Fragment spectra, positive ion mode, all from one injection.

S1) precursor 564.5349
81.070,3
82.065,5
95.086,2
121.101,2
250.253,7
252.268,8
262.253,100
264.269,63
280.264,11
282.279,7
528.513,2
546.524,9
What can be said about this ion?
Cer 36:2;O2, C36H69NO3, [M+H]+; ceramide by its class-specific fragments. RT 513 s.
Peaks: m/z 546.524 C36H68NO2+; m/z 282.279 C18H36NO+; m/z 280.264 C18H34NO+; m/z 264.269 C18H34N+; m/z 262.253 C18H32N+; m/z 252.268 C17H34N+; m/z 250.253 C17H32N+; m/z 82.065 C5H8N+

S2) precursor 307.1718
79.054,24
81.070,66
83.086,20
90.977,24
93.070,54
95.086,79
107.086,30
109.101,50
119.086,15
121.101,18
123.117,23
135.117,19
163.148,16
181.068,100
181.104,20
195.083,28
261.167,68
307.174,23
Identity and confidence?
Ion formula C18H27O2S+; adduct and structure open. Likely class: Organooxygen compounds. Confidence 0.96. RT 328 s.
Peaks: m/z 307.174 C18H27O2S+ (precursor); m/z 261.167 C17H25S+; m/z 195.083 C11H15OS+; m/z 181.104 C11H17S+; m/z 181.068 C10H13OS+; m/z 163.148 C12H19+; m/z 135.117 C10H15+; m/z 123.117 C9H15+; m/z 121.101 C9H13+; m/z 119.086 C9H11+; m/z 109.101 C8H13+; m/z 107.086 C8H11+; m/z 95.086 C7H11+; m/z 93.070 C7H9+; m/z 83.086 C6H11+; m/z 81.070 C6H9+; m/z 79.054 C6H7+

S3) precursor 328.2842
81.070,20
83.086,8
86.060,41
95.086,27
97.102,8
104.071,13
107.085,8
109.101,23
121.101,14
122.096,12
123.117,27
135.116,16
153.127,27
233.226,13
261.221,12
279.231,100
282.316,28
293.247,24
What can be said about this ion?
Ion formula C19H38NO3+; adduct and structure open. Likely class: Fatty Acyls. Confidence 1.00. RT 336 s.
Peaks: m/z 293.247 C19H33O2+; m/z 279.231 C18H31O2+; m/z 261.221 C18H29O+; m/z 233.226 C17H29+; m/z 153.127 C10H17O+; m/z 135.116 C10H15+; m/z 123.117 C9H15+; m/z 121.101 C9H13+; m/z 109.101 C8H13+; m/z 107.085 C8H11+; m/z 97.102 C7H13+; m/z 95.086 C7H11+; m/z 83.086 C6H11+; m/z 81.070 C6H9+

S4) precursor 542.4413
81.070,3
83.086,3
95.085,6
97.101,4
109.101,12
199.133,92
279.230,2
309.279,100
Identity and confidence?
Best ion formula, uncertain: C31H60NO6+. Likely class: Fatty Acyls. Confidence 0.78. RT 451 s.
Peaks: m/z 309.279 C20H37O2+; m/z 199.133 C11H19O3+; m/z 109.101 C8H13+; m/z 95.085 C7H11+

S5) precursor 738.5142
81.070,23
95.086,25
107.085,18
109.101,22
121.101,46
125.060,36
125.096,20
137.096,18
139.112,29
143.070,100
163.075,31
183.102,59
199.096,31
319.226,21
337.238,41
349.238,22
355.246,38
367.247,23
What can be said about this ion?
Ion formula C41H72NO10+; adduct and structure open. Confidence 0.93. RT 449 s.
Peaks: m/z 367.247 C21H35O5+; m/z 355.246 C20H35O5+; m/z 349.238 C21H33O4+; m/z 337.238 C20H33O4+; m/z 319.226 C20H31O3+; m/z 199.096 C10H15O4+; m/z 183.102 C10H15O3+; m/z 163.075 C10H11O2+; m/z 143.070 C7H11O3+; m/z 139.112 C9H15O+; m/z 137.096 C9H13O+; m/z 125.096 C8H13O+; m/z 125.060 C7H9O2+; m/z 121.101 C9H13+; m/z 109.101 C8H13+; m/z 107.085 C8H11+; m/z 95.086 C7H11+; m/z 81.070 C6H9+

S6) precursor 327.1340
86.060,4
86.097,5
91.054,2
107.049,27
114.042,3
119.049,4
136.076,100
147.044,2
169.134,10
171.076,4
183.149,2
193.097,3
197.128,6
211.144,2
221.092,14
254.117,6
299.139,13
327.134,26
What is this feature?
Ion formula C18H19N2O4+; adduct and structure open. Likely class: Carboxylic acids and derivatives. Confidence 1.00. RT 95 s.
Peaks: m/z 327.134 C18H19N2O4+ (precursor); m/z 299.139 C17H19N2O3+; m/z 254.117 C16H16NO2+; m/z 221.092 C11H13N2O3+; m/z 171.076 C7H11N2O3+; m/z 136.076 C8H10NO+; m/z 107.049 C7H7O+; m/z 86.097 C5H12N+; m/z 86.060 C4H8NO+

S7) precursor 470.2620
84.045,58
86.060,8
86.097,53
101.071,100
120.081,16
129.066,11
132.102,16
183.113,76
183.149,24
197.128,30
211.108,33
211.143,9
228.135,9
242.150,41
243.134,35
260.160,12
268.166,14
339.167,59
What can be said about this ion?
Likely formula C21H35N5O7 ([M+H]+, ion C21H36N5O7+). Likely class: Polypeptides. Confidence 0.93. RT 140 s.
Peaks: m/z 339.167 C15H23N4O5+; m/z 268.166 C13H22N3O3+; m/z 260.160 C11H22N3O4+; m/z 243.134 C11H19N2O4+; m/z 242.150 C11H20N3O3+; m/z 228.135 C10H18N3O3+; m/z 211.108 C10H15N2O3+; m/z 197.128 C10H17N2O2+; m/z 183.149 C10H19N2O+; m/z 183.113 C9H15N2O2+; m/z 132.102 C6H14NO2+; m/z 129.066 C5H9N2O2+; m/z 120.081 C8H10N+; m/z 101.071 C4H9N2O+; m/z 86.097 C5H12N+; m/z 86.060 C4H8NO+; m/z 84.045 C4H6NO+

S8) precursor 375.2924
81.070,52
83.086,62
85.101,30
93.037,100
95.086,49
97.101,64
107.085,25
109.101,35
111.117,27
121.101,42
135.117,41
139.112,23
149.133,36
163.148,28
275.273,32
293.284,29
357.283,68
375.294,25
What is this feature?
Ion C21H43O3S+; neutral C21H42O3S, RDBE 1; structure open. RT 337 s.
Peaks: m/z 375.294 C21H43O3S+ (precursor); m/z 357.283 C21H41O2S+; m/z 293.284 C20H37O+; m/z 275.273 C20H35+; m/z 163.148 C12H19+; m/z 149.133 C11H17+; m/z 139.112 C9H15O+; m/z 135.117 C10H15+; m/z 121.101 C9H13+; m/z 111.117 C8H15+; m/z 109.101 C8H13+; m/z 107.085 C8H11+; m/z 97.101 C7H13+; m/z 95.086 C7H11+; m/z 93.037 C3H9OS+; m/z 85.101 C6H13+; m/z 83.086 C6H11+; m/z 81.070 C6H9+

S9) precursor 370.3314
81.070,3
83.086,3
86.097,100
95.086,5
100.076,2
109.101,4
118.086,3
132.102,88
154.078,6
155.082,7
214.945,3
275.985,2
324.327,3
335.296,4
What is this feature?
Likely formula C22H43NO3 ([M+H]+, ion C22H44NO3+). Likely class: Carboxylic acids and derivatives. Confidence 0.99. RT 397 s.
Peaks: m/z 132.102 C6H14NO2+; m/z 109.101 C8H13+; m/z 95.086 C7H11+; m/z 86.097 C5H12N+
Chance of each structure for C22H43NO3 [M+H]+: Leu-C16:0, CCCCCCCCCCCCCCCC(=O)NC(CC(C)C)C(=O)O: 30%; N-Palmitoyl isoleucine, CCCCCCCCCCCCCCCC(=O)NC(C(=O)O)C(C)CC: 9%; other: 61%

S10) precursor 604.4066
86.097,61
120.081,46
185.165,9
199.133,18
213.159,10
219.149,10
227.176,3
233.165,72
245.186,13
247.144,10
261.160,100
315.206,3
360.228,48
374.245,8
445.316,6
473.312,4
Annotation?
Likely formula C32H53N5O6 ([M+H]+, ion C32H54N5O6+). Confidence 1.00. RT 208 s.
Peaks: m/z 445.316 C25H41N4O3+; m/z 374.245 C21H32N3O3+; m/z 360.228 C20H30N3O3+; m/z 261.160 C15H21N2O2+; m/z 247.144 C14H19N2O2+; m/z 245.186 C12H25N2O3+; m/z 233.165 C14H21N2O+; m/z 219.149 C13H19N2O+; m/z 213.159 C11H21N2O2+; m/z 199.133 C11H19O3+; m/z 185.165 C10H21N2O+; m/z 120.081 C8H10N+; m/z 86.097 C5H12N+

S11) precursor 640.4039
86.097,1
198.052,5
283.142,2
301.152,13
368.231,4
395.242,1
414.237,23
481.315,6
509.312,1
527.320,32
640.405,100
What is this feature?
Likely formula C33H55N5O6 ([M+Na]+, ion C33H55N5NaO6+). Confidence 0.99. RT 217 s.
Peaks: m/z 640.405 C33H55N5NaO6+ (precursor); m/z 198.052 C10H9NNaO2+; m/z 86.097 C5H12N+

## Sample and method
Species: Homo sapiens
Mass spectrometer: Q Exactive
Run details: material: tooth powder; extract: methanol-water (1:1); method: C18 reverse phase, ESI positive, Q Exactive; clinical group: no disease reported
Title: phase2 1000 teeth
Keywords: Teeth, Stains
MassIVE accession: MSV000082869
